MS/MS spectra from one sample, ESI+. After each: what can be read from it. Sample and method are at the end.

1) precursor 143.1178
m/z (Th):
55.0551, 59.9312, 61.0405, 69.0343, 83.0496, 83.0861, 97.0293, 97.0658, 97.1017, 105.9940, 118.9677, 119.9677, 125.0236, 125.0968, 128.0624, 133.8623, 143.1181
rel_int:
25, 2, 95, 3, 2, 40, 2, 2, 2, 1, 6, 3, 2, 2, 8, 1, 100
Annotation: The ion is C7H15N2O+. Possibly formed in the source. Estimated probability 1.00. Elutes at 2.8 min.
Peak formulas, by exact mass: 55.0551 C4H7+ loss of C3H8N2O; 83.0861 C6H11+ loss of CH4N2O; 143.1181 C7H15N2O+ precursor

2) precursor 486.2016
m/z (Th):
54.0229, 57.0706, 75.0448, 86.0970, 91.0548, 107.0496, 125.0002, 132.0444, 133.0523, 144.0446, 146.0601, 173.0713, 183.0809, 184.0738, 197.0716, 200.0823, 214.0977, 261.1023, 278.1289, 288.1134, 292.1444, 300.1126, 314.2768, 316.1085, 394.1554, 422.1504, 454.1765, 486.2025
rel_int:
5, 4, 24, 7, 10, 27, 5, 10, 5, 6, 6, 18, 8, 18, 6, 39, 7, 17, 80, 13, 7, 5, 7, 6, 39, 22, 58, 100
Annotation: Ion C28H28N3O5+, likely [M+H]+ of C28H27N3O5; structure open. Class: Benzene and substituted derivatives. Estimated probability 0.95. Elutes at 2.8 min.
Peak formulas, by exact mass: 57.0706 C4H9+; 75.0448 C3H7O2+; 86.0970 C5H12N+; 91.0548 C7H7+; 107.0496 C7H7O+; 132.0444 C8H6NO+; 144.0446 C9H6NO+; 146.0601 C9H8NO+; 173.0713 C10H9N2O+; 183.0809 C13H11O+; 184.0738 C9H12O4+•; 197.0716 C12H9N2O+; 200.0823 C11H10N3O+; 214.0977 C12H12N3O+; 261.1023 C17H13N2O+; 278.1289 C17H16N3O+; 288.1134 C18H14N3O+ loss of C10H14O4; 292.1444 C18H18N3O+ loss of C10H10O4; 316.1085 C19H14N3O2+ loss of C9H14O3; 394.1554 C25H20N3O2+ loss of C3H8O3; 422.1504 C26H20N3O3+ loss of C2H8O2; 454.1765 C27H24N3O4+ loss of CH4O; 486.2025 C28H28N3O5+ precursor

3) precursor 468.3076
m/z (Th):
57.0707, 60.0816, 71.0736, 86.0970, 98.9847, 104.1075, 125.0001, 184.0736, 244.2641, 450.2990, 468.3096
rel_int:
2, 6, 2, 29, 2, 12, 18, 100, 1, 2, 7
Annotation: Fragments are those of a lysophosphatidylcholine. Mass fits LPC 14:0, C22H46NO7P, as [M+H]+. Elutes at 2.8 min.
Peak formulas, by exact mass: 60.0816 C3H10N+; 86.0970 C5H12N+; 104.1075 C5H14NO+; 125.0001 C2H6O4P+; 184.0736 C5H15NO4P+; 468.3096 C22H47NO7P+ precursor

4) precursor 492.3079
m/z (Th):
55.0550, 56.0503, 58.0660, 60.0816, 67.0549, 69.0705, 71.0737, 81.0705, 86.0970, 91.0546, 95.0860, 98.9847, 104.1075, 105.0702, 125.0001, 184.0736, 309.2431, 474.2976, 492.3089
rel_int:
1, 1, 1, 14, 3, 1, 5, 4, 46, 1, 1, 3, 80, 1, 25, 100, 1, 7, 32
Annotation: lysophosphatidylcholine; LPC 16:2; C24H46NO7P; [M+H]+. The chain is known only by its carbons and double bonds. Elutes at 2.8 min.
Peak formulas, by exact mass: 60.0816 C3H10N+; 86.0970 C5H12N+; 104.1075 C5H14NO+; 125.0001 C2H6O4P+; 184.0736 C5H15NO4P+; 492.3089 C24H47NO7P+ precursor

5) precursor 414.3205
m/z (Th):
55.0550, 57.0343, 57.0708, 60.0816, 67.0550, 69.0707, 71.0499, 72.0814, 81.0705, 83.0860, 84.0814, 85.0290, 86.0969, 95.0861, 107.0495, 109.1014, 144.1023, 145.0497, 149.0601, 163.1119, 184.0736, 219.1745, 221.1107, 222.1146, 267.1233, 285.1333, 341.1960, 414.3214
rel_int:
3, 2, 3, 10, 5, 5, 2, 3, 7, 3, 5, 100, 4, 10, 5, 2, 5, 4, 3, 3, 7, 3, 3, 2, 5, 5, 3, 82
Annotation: acylcarnitine; CAR 16:1;O; C23H43NO5; [M+H]+. Elutes at 2.8 min.
Peak formulas, by exact mass: 60.0816 C3H10N+; 67.0550 C5H7+; 69.0707 C5H9+; 81.0705 C6H9+; 84.0814 C5H10N+; 85.0290 C4H5O2+; 86.0969 C5H12N+; 95.0861 C7H11+; 107.0495 C7H7O+; 144.1023 C7H14NO2+; 414.3214 C23H44NO5+ precursor

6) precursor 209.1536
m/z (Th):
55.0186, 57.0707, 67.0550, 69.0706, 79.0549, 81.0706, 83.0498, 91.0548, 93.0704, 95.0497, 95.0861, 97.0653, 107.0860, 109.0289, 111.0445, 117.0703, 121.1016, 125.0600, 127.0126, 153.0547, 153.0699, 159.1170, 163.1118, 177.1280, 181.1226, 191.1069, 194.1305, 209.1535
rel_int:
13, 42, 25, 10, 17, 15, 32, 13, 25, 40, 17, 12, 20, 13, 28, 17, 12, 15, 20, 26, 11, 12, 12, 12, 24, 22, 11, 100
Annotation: The ion is C13H21O2+. Estimated probability 0.99. Elutes at 2.8 min.
Peak formulas, by exact mass: 55.0186 C3H3O+ loss of C10H18O; 57.0707 C4H9+ loss of C9H12O2; 67.0550 C5H7+ loss of C8H14O2; 69.0706 C5H9+ loss of C8H12O2; 79.0549 C6H7+ loss of C7H14O2; 81.0706 C6H9+ loss of C7H12O2; 83.0498 C5H7O+ loss of C8H14O; 91.0548 C7H7+ loss of C6H14O2; 93.0704 C7H9+ loss of C6H12O2; 95.0497 C6H7O+ loss of C7H14O; 95.0861 C7H11+ loss of C6H10O2; 97.0653 C6H9O+ loss of C7H12O; 107.0860 C8H11+ loss of C5H10O2; 109.0289 C6H5O2+ loss of C7H16; 111.0445 C6H7O2+ loss of C7H14; 121.1016 C9H13+ loss of C4H8O2; 125.0600 C7H9O2+ loss of C6H12; 159.1170 C12H15+ loss of CH6O2; 163.1118 C11H15O+ loss of C2H6O; 177.1280 C12H17O+ loss of CH4O; 181.1226 C11H17O2+ loss of C2H4; 194.1305 C12H18O2+•; 209.1535 C13H21O2+ precursor

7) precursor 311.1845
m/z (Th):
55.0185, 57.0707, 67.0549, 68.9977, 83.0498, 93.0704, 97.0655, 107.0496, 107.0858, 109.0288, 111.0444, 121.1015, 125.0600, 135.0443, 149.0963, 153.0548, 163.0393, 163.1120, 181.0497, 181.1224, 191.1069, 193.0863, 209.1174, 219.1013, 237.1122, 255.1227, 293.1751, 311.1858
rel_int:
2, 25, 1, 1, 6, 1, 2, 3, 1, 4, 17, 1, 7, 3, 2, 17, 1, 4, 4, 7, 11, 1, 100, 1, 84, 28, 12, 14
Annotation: The ion is C17H27O5+. Estimated probability 0.99. Elutes at 2.8 min.
Peak formulas, by exact mass: 57.0707 C4H9+; 83.0498 C5H7O+; 111.0444 C6H7O2+; 125.0600 C7H9O2+ loss of C10H18O3; 153.0548 C8H9O3+ loss of C9H18O2; 181.0497 C9H9O4+ loss of C8H18O; 181.1224 C11H17O2+ loss of C6H10O3; 191.1069 C12H15O2+ loss of C5H12O3; 209.1174 C12H17O3+ loss of C5H10O2; 237.1122 C13H17O4+ loss of C4H10O; 255.1227 C13H19O5+ loss of C4H8; 293.1751 C17H25O4+ loss of H2O; 311.1858 C17H27O5+ precursor

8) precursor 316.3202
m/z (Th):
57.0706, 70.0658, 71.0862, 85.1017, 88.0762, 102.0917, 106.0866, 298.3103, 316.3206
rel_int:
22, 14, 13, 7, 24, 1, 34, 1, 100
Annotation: The ion is C19H42NO2+. Estimated probability 1.00. Elutes at 2.8 min.
Peak formulas, by exact mass: 57.0706 C4H9+; 71.0862 C5H11+; 85.1017 C6H13+; 316.3206 C19H42NO2+ precursor

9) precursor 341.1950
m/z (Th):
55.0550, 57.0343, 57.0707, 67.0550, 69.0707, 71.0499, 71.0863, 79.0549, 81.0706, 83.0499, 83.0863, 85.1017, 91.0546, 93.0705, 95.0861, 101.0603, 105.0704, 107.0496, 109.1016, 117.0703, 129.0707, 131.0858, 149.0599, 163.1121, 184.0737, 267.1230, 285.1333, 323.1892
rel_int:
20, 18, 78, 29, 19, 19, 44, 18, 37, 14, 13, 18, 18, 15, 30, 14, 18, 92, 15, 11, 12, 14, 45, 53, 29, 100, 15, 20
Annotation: Ion C18H29O6+, likely [M+H]+ of C18H28O6; structure open. Class: Benzene and substituted derivatives. Estimated probability 0.91. Elutes at 2.8 min.
Structure candidates for C18H28O6 [M+H]+, most likely first: CC(C)(C)c1cc(CCC(=O)OCC(CO)(CO)CO)ccc1O (in silico): 0.21; none of these: 0.79
Peak formulas, by exact mass: 55.0550 C4H7+; 57.0343 C3H5O+; 57.0707 C4H9+; 67.0550 C5H7+; 69.0707 C5H9+; 71.0499 C4H7O+; 71.0863 C5H11+; 79.0549 C6H7+; 81.0706 C6H9+; 83.0499 C5H7O+; 83.0863 C6H11+; 85.1017 C6H13+; 91.0546 C7H7+; 93.0705 C7H9+; 95.0861 C7H11+; 101.0603 C5H9O2+; 105.0704 C8H9+; 107.0496 C7H7O+; 109.1016 C8H13+; 117.0703 C9H9+; 129.0707 C10H9+; 131.0858 C10H11+; 149.0599 C9H9O2+ loss of C9H20O4; 163.1121 C11H15O+ loss of C7H14O5; 184.0737 C9H12O4+•; 267.1230 C14H19O5+ loss of C4H10O; 285.1333 C14H21O6+ loss of C4H8

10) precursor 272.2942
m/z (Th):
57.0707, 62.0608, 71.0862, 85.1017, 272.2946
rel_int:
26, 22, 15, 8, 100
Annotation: Ion C17H38NO+, likely [M+H]+ of C17H37NO; structure open. Estimated probability 0.99. Elutes at 2.8 min.
Structure candidates for C17H37NO [M+H]+, most likely first: CCCCCCCCCCCCCC(C)NCCO (in silico): 0.12; 2-pentadecoxyethanamine, CCCCCCCCCCCCCCCOCCN: 0.10; none of these: 0.78
Peak formulas, by exact mass: 57.0707 C4H9+; 62.0608 C2H8NO+; 71.0862 C5H11+; 85.1017 C6H13+ loss of C11H25NO; 272.2946 C17H38NO+ precursor

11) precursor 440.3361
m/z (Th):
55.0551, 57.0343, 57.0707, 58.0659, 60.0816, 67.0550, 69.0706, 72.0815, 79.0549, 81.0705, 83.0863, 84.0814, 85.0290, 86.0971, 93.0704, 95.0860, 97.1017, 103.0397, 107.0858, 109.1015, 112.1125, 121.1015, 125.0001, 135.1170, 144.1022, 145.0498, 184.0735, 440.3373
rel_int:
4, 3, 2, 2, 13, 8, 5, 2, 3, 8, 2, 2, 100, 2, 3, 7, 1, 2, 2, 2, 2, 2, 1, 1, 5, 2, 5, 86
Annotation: Lipid: CAR 18:2;O (C25H45NO5, [M+H]+). Elutes at 2.8 min.
Peak formulas, by exact mass: 55.0551 C4H7+; 60.0816 C3H10N+; 67.0550 C5H7+; 69.0706 C5H9+; 81.0705 C6H9+; 85.0290 C4H5O2+; 95.0860 C7H11+; 144.1022 C7H14NO2+; 440.3373 C25H46NO5+ precursor

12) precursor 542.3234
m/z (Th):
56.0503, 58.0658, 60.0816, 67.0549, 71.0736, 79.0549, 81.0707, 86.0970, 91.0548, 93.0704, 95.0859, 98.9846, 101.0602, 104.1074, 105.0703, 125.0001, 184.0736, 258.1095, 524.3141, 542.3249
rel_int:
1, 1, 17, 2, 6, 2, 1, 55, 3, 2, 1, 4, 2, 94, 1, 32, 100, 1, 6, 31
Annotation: Fragments are those of a lysophosphatidylcholine. Mass fits LPC 20:5, C28H48NO7P, as [M+H]+. Elutes at 2.8 min.
Peak formulas, by exact mass: 60.0816 C3H10N+; 86.0970 C5H12N+; 104.1074 C5H14NO+; 125.0001 C2H6O4P+; 184.0736 C5H15NO4P+; 524.3141 C28H47NO6P+ loss of H2O; 542.3249 C28H49NO7P+ precursor

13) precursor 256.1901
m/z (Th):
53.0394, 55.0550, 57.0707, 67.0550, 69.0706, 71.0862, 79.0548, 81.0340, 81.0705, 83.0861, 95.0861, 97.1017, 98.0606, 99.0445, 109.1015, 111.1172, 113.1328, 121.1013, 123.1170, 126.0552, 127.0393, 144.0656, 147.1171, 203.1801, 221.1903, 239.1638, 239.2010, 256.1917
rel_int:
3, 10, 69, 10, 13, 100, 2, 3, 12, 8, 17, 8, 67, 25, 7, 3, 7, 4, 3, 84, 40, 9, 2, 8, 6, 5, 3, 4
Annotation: The ion is C14H26NO3+. Estimated probability 1.00. Elutes at 2.8 min.
Peak formulas, by exact mass: 55.0550 C4H7+; 57.0707 C4H9+ loss of C10H17NO3; 67.0550 C5H7+ loss of C9H19NO3; 69.0706 C5H9+ loss of C9H17NO3; 71.0862 C5H11+ loss of C9H15NO3; 81.0705 C6H9+ loss of C8H17NO3; 83.0861 C6H11+ loss of C8H15NO3; 95.0861 C7H11+ loss of C7H15NO3; 97.1017 C7H13+ loss of C7H13NO3; 98.0606 C5H8NO+ loss of C9H18O2; 99.0445 C5H7O2+ loss of C9H19NO; 109.1015 C8H13+ loss of C6H13NO3; 113.1328 C8H17+ loss of C6H9NO3; 126.0552 C6H8NO2+ loss of C8H18O; 127.0393 C6H7O3+ loss of C8H19N; 144.0656 C6H10NO3+ loss of C8H16; 256.1917 C14H26NO3+ precursor

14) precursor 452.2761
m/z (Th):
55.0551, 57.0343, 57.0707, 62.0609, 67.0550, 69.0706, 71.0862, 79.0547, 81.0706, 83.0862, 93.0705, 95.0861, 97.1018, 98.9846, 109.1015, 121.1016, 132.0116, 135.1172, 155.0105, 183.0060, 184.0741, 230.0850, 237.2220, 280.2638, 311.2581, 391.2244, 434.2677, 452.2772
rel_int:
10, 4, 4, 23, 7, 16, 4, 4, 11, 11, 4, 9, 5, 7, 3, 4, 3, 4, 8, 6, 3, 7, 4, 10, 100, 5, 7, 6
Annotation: LPE 16:1, C21H42NO7P, [M+H]+; lysophosphatidylethanolamine by its class-specific fragments. Elutes at 2.8 min.
Peak formulas, by exact mass: 55.0551 C4H7+; 57.0343 C3H5O+; 57.0707 C4H9+; 62.0609 C2H8NO+; 67.0550 C5H7+; 69.0706 C5H9+; 81.0706 C6H9+; 83.0862 C6H11+; 93.0705 C7H9+; 95.0861 C7H11+; 97.1018 C7H13+; 98.9846 H4O4P+; 121.1016 C9H13+; 155.0105 C3H8O5P+; 183.0060 C4H8O6P+; 237.2220 C16H29O+; 280.2638 C18H34NO+ loss of C3H9O6P; 311.2581 C19H35O3+ loss of C2H8NO4P; 391.2244 C19H36O6P+ loss of C2H7NO; 434.2677 C21H41NO6P+ loss of H2O; 452.2772 C21H43NO7P+ precursor

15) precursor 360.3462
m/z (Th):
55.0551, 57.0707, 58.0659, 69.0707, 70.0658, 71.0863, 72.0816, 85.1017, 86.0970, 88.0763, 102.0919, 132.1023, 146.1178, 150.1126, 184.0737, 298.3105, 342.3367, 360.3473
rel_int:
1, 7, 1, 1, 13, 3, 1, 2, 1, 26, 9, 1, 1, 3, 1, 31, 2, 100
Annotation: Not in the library, but it fragments like 2,2'-(Tetradecylimino)diethanol (CCCCCCCCCCCCCCN(CCO)CCO) offset by +58.0419 = +C3H6O. Likely C21H45NO3, observed as [M+H]+. The scaffold is a hypothesis. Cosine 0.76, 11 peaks. Elutes at 2.8 min.
Peak formulas, by exact mass: 55.0551 C4H7+; 57.0707 C4H9+; 58.0659 C3H8N+; 69.0707 C5H9+; 70.0658 C4H8N+; 71.0863 C5H11+; 72.0816 C4H10N+; 85.1017 C6H13+; 88.0763 C4H10NO+; 102.0919 C5H12NO+; 132.1023 C6H14NO2+; 146.1178 C7H16NO2+; 298.3105 C19H40NO+ loss of C2H6O2; 342.3367 C21H44NO2+ loss of H2O; 360.3473 C21H46NO3+ precursor

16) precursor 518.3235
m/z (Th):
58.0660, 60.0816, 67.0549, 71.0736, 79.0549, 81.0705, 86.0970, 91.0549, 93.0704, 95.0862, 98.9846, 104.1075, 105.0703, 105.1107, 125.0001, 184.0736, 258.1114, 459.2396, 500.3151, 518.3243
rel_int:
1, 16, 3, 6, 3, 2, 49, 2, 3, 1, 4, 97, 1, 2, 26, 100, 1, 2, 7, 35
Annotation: LPC 18:3, C26H48NO7P, [M+H]+; lysophosphatidylcholine by its class-specific fragments. Double-bond position and branching are not determined. Elutes at 2.8 min.
Peak formulas, by exact mass: 60.0816 C3H10N+; 86.0970 C5H12N+; 98.9846 H4O4P+; 104.1075 C5H14NO+; 125.0001 C2H6O4P+; 184.0736 C5H15NO4P+; 500.3151 C26H47NO6P+ loss of H2O; 518.3243 C26H49NO7P+ precursor

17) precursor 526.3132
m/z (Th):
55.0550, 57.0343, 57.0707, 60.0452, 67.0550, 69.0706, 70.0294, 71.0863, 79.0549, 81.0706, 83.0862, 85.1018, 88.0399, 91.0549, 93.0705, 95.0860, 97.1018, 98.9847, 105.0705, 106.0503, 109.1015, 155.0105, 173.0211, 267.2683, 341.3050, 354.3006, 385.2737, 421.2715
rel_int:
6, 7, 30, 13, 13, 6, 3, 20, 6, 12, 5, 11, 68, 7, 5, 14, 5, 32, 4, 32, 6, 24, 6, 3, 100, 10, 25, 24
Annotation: Lipid LPS 18:0 (C24H48NO9P, [M+H]+); chains and positions are not fixed. Estimated probability 0.94. Elutes at 2.9 min.
Peak formulas, by exact mass: 55.0550 C4H7+; 57.0343 C3H5O+; 57.0707 C4H9+; 60.0452 C2H6NO+; 67.0550 C5H7+; 69.0706 C5H9+; 71.0863 C5H11+; 79.0549 C6H7+; 81.0706 C6H9+; 83.0862 C6H11+; 85.1018 C6H13+; 88.0399 C3H6NO2+; 91.0549 C7H7+; 93.0705 C7H9+; 95.0860 C7H11+; 97.1018 C7H13+; 98.9847 H4O4P+; 105.0705 C8H9+; 106.0503 C3H8NO3+; 109.1015 C8H13+; 155.0105 C3H8O5P+; 173.0211 C3H10O6P+; 341.3050 C21H41O3+ loss of C3H8NO6P; 354.3006 C21H40NO3+ loss of C3H9O6P; 385.2737 C18H42O6P+ loss of C6H7NO3; 421.2715 C21H42O6P+ loss of C3H7NO3

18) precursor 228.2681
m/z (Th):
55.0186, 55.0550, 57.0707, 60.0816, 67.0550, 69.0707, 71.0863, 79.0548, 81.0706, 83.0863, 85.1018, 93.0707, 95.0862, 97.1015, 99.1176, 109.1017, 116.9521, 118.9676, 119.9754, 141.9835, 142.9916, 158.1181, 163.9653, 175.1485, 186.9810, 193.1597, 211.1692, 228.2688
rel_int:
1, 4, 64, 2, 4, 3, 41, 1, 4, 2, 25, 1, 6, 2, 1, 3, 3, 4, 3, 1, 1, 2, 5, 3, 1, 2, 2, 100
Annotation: The ion is C15H34N+. Estimated probability 1.00. Elutes at 2.9 min.
Peak formulas, by exact mass: 55.0550 C4H7+ loss of C11H27N; 57.0707 C4H9+ loss of C11H25N; 69.0707 C5H9+ loss of C10H25N; 71.0863 C5H11+ loss of C10H23N; 85.1018 C6H13+ loss of C9H21N; 228.2688 C15H34N+ precursor

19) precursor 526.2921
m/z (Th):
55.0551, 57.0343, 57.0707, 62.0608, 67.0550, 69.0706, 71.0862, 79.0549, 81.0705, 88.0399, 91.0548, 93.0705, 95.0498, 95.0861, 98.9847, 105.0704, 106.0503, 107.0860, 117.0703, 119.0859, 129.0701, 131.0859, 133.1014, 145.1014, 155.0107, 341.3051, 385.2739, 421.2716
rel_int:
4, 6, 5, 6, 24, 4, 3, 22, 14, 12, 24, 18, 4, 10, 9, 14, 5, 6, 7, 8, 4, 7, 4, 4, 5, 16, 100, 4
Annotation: Level 3: LPE 22:6 | C27H44NO7P | [M+H]+. Elutes at 2.9 min.
Peak formulas, by exact mass: 55.0551 C4H7+; 57.0343 C3H5O+; 57.0707 C4H9+; 62.0608 C2H8NO+; 67.0550 C5H7+; 69.0706 C5H9+; 79.0549 C6H7+; 81.0705 C6H9+; 88.0399 C3H6NO2+; 91.0548 C7H7+; 93.0705 C7H9+; 95.0861 C7H11+; 98.9847 H4O4P+; 105.0704 C8H9+; 106.0503 C3H8NO3+; 107.0860 C8H11+; 117.0703 C9H9+; 119.0859 C9H11+; 131.0859 C10H11+; 133.1014 C10H13+; 145.1014 C11H13+; 155.0107 C3H8O5P+; 341.3051 C21H41O3+ loss of C6H4NO4P; 421.2716 C21H42O6P+ loss of C6H3NO

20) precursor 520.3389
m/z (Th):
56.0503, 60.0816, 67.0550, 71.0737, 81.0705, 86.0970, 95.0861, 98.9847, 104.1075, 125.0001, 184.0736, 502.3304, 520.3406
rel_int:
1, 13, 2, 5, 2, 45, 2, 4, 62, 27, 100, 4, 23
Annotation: [M+H]+ of LPC 18:2, C26H50NO7P (rule-based lipid annotation). The chain is known only by its carbons and double bonds. Elutes at 2.9 min.
Peak formulas, by exact mass: 60.0816 C3H10N+; 86.0970 C5H12N+; 104.1075 C5H14NO+; 125.0001 C2H6O4P+; 184.0736 C5H15NO4P+; 502.3304 C26H49NO6P+ loss of H2O; 520.3406 C26H51NO7P+ precursor

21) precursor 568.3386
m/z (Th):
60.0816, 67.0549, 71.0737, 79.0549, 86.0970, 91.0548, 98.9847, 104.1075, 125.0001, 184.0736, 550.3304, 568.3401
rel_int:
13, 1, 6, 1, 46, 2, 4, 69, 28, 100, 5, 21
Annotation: lysophosphatidylcholine; LPC 22:6; C30H50NO7P; [M+H]+. Elutes at 2.9 min.
Peak formulas, by exact mass: 60.0816 C3H10N+; 86.0970 C5H12N+; 104.1075 C5H14NO+; 125.0001 C2H6O4P+; 184.0736 C5H15NO4P+; 550.3304 C30H49NO6P+ loss of H2O; 568.3401 C30H51NO7P+ precursor

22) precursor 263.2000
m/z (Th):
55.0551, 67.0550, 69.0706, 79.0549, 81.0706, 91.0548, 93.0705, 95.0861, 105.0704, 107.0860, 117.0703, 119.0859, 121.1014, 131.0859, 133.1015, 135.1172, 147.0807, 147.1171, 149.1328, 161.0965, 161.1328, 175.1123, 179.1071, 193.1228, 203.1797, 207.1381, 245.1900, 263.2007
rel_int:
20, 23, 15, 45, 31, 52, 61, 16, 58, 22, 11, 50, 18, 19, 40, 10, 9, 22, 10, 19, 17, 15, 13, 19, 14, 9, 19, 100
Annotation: The ion is C17H27O2+. Estimated probability 1.00. Elutes at 2.9 min.
Peak formulas, by exact mass: 55.0551 C4H7+; 67.0550 C5H7+ loss of C12H20O2; 69.0706 C5H9+ loss of C12H18O2; 79.0549 C6H7+ loss of C11H20O2; 81.0706 C6H9+ loss of C11H18O2; 91.0548 C7H7+ loss of C10H20O2; 93.0705 C7H9+ loss of C10H18O2; 95.0861 C7H11+ loss of C10H16O2; 105.0704 C8H9+ loss of C9H18O2; 107.0860 C8H11+ loss of C9H16O2; 117.0703 C9H9+ loss of C8H18O2; 119.0859 C9H11+ loss of C8H16O2; 121.1014 C9H13+ loss of C8H14O2; 131.0859 C10H11+ loss of C7H16O2; 133.1015 C10H13+ loss of C7H14O2; 135.1172 C10H15+ loss of C7H12O2; 147.0807 C10H11O+ loss of C7H16O; 147.1171 C11H15+ loss of C6H12O2; 149.1328 C11H17+ loss of C6H10O2; 161.0965 C11H13O+ loss of C6H14O; 161.1328 C12H17+ loss of C5H10O2; 175.1123 C12H15O+ loss of C5H12O; 179.1071 C11H15O2+ loss of C6H12; 193.1228 C12H17O2+ loss of C5H10; 203.1797 C15H23+ loss of C2H4O2; 207.1381 C13H19O2+ loss of C4H8; 245.1900 C17H25O+ loss of H2O; 263.2007 C17H27O2+ precursor

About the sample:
Organism: Mus musculus
Acquired on: Q Exactive Plus
Run details: material: lung tissue; extract: methanol-water then dichloromethane-methanol; latitude and longitude as deposited: 35.19 N, 97.44 W; method: C8 reverse phase, positive polarity, ddMS2, Q Exactive Plus; treatment: influenza A virus infection; health: influenza
Data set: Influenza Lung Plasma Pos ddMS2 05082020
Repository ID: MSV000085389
